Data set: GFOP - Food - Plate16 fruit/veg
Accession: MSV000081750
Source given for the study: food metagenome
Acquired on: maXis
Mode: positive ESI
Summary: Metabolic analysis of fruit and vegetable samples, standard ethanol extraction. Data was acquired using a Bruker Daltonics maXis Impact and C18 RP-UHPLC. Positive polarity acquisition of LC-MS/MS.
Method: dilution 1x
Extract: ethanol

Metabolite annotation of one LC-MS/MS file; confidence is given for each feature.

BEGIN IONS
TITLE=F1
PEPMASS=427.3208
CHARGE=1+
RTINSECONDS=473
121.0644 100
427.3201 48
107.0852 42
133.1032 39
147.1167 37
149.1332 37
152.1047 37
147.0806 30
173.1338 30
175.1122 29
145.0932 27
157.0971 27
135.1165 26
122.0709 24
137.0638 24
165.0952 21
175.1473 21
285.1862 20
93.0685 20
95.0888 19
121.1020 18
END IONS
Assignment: Composition C28H43O3+; not identified further. Estimated probability 0.95.
Chance of each structure for C28H42O3 [M+H]+: 0.10 CC(C=CC(O)(CO)C(C)C)C1CCC2C3CCC4=CC(=O)C=CC4(C)C3CCC12C; 0.09 3-oxo-cholest-1,4-dien-26-oic acid, CC(CCCC(C)C1CCC2C3CCC4=CC(=O)C=CC4(C)C3CC(C)C12C)C(=O)O; 0.08 COC(=O)C(CCC=C(C)C)C1CCC2C3CCC4CC(=O)C=CC4(C)C3CCC12C; 0.06 COC(=O)C(C)CCCC(C)C1CCC2C3CCC4=CC(=O)C=CC4(C)C3CCC12C; 0.67 not listed
Fragment ions: m/z 427.3201 C28H43O3+ precursor; m/z 175.1473 C13H19+; m/z 175.1122 C12H15O+; m/z 149.1332 C11H17+; m/z 147.1167 C11H15+; m/z 147.0806 C10H11O+; m/z 135.1165 C10H15+; m/z 121.1020 C9H13+; m/z 121.0644 C8H9O+; m/z 107.0852 C8H11+

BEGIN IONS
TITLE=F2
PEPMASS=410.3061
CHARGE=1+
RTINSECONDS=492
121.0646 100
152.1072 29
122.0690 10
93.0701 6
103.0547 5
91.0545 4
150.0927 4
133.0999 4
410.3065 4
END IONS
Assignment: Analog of FA 18:4 amide of tyramine; mass difference +14.0157, +CH2. (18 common, 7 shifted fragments) That gives C27H39NO2 ([M+H]+). Most simply one more CH2 (methylated form or homolog), position undetermined. The link is tentative.
Fragment ions: m/z 410.3065 C27H40NO2+ precursor; m/z 152.1072 C9H14NO+; m/z 121.0646 C8H9O+; m/z 103.0547 C8H7+; m/z 93.0701 C7H9+; m/z 91.0545 C7H7+

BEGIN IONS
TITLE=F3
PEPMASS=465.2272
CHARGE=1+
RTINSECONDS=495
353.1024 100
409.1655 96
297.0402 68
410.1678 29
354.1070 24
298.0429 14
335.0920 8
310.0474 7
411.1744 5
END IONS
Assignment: Likely formula C28H32O6 ([M+H]+, ion C28H33O6+). Estimated probability 0.98.
Fragment ions: m/z 409.1655 C24H25O6+ (loss of C4H8); m/z 353.1024 C20H17O6+; m/z 335.0920 C20H15O5+; m/z 297.0402 C16H9O6+

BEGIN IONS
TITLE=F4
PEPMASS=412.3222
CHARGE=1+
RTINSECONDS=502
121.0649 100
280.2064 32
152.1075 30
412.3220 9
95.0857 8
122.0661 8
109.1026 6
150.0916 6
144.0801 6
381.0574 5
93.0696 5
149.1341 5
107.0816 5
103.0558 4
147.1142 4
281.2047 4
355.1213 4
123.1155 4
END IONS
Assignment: Composition C27H42NO2+; not identified further. Estimated probability 1.00.
Fragment ions: m/z 412.3220 C27H42NO2+ precursor; m/z 280.2064 C20H26N+; m/z 152.1075 C9H14NO+; m/z 150.0916 C9H12NO+; m/z 144.0801 C10H10N+; m/z 121.0649 C8H9O+; m/z 95.0857 C7H11+; m/z 93.0696 C7H9+

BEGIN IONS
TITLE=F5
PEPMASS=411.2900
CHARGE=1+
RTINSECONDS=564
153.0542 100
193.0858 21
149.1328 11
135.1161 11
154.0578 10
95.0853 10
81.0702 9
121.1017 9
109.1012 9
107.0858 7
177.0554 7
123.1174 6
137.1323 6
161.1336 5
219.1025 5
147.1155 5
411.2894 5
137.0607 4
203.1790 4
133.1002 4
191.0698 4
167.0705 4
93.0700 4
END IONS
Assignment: Best ion formula, uncertain: C27H39O3+. Estimated probability 0.81.
Fragment ions: m/z 411.2894 C27H39O3+ precursor; m/z 203.1790 C15H23+; m/z 193.0858 C11H13O3+; m/z 191.0698 C11H11O3+; m/z 177.0554 C10H9O3+; m/z 167.0705 C9H11O3+; m/z 153.0542 C8H9O3+; m/z 149.1328 C11H17+; m/z 137.1323 C10H17+; m/z 135.1161 C10H15+; m/z 133.1002 C10H13+; m/z 123.1174 C9H15+; m/z 121.1017 C9H13+; m/z 109.1012 C8H13+; m/z 107.0858 C8H11+; m/z 95.0853 C7H11+; m/z 93.0700 C7H9+; m/z 81.0702 C6H9+

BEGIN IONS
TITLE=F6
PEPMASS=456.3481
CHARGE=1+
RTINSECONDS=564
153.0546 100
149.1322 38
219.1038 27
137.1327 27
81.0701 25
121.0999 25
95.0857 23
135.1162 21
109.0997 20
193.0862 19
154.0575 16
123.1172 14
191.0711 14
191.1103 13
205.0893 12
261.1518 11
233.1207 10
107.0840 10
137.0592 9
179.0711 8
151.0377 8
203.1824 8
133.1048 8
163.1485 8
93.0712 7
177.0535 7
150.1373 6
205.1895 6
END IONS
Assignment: Composition C29H46NO3+; not identified further. Class: Prenol lipids. Estimated probability 0.98.
Fragment ions: m/z 233.1207 C17H15N+•; m/z 219.1038 C16H13N+•; m/z 205.0893 C15H11N+•; m/z 193.0862 C11H13O3+; m/z 191.0711 C11H11O3+; m/z 177.0535 C10H9O3+; m/z 163.1485 C12H19+; m/z 153.0546 C8H9O3+; m/z 149.1322 C11H17+; m/z 137.1327 C10H17+; m/z 137.0592 C8H9O2+; m/z 135.1162 C10H15+; m/z 123.1172 C9H15+; m/z 95.0857 C7H11+; m/z 81.0701 C6H9+

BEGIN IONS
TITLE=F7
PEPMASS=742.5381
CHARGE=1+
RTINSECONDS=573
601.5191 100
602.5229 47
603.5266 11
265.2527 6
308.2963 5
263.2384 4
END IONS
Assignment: Level 3: PE 36:3 | C41H76NO8P | [M+H]+. Only the total of carbons and double bonds is known.
Fragment ions: m/z 601.5191 C39H69O4+; m/z 265.2527 C18H33O+

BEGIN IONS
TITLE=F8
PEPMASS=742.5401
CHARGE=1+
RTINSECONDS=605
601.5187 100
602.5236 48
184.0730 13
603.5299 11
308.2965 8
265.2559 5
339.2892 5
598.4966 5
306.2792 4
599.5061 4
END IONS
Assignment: Composition C41H77NO8P+; not identified further. Estimated probability 0.99.
Fragment ions: m/z 601.5187 C39H69O4+; m/z 598.4966 C35H69NO4P+; m/z 339.2892 C21H39O3+; m/z 306.2792 C20H36NO+; m/z 184.0730 C5H15NO4P+
